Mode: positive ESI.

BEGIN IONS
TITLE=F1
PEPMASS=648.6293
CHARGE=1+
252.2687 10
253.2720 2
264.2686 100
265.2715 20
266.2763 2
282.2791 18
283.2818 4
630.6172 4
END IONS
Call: Cer 18:1;O2/24:1, C42H81NO3, [M+H]+; ceramide by its class-specific fragments. Double-bond positions are not determined. Observed at 11.7 min.

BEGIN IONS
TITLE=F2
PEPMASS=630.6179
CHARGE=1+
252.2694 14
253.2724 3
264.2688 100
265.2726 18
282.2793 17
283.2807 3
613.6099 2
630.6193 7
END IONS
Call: Head-group and chain ions give ceramide: Cer 18:1;O2/24:1, C42H81NO3, [M+H-H2O]+. Observed at 11.7 min.

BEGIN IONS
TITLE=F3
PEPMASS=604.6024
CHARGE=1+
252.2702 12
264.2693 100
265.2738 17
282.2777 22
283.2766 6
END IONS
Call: Fragments are those of a ceramide. Mass fits Cer 18:1;O2/22:0, C40H79NO3, as [M+H-H2O]+. Observed at 11.8 min.

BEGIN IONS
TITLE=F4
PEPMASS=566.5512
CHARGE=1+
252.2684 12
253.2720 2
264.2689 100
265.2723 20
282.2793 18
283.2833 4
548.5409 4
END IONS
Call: Head-group and chain ions give ceramide: Cer 18:1;O2/18:0, C36H71NO3, [M+H]+. Observed at 12.1 min.

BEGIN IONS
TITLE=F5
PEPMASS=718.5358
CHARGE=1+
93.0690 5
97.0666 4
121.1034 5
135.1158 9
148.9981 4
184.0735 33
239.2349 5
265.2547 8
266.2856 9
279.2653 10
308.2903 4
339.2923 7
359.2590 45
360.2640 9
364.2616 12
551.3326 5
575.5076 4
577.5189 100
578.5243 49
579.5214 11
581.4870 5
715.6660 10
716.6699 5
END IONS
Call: Ion formula C39H77NO8P+; adduct and structure open. Class: Glycerophospholipids. Observed at 12.1 min.

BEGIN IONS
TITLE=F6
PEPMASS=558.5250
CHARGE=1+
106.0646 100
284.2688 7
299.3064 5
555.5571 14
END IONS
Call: Ion formula C37H68NO2+; adduct and structure open. Observed at 12.6 min.

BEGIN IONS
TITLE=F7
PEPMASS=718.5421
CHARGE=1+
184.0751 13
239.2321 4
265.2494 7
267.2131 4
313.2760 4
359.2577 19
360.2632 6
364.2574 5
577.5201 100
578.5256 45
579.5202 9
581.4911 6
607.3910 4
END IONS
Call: Ion formula C39H77NO8P+; adduct and structure open. Class: Glycerophospholipids. Observed at 12.7 min.

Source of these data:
Source given for the study: food metagenome
Acquired on: maXis
Run details: extract: ethanol-water (19:1); material: lamb; method: C18 reverse phase UHPLC, maXis Impact HD, ESI positive, LC-MS/MS
Project: GFOP - Food - Italy - Italy plate1
Accession: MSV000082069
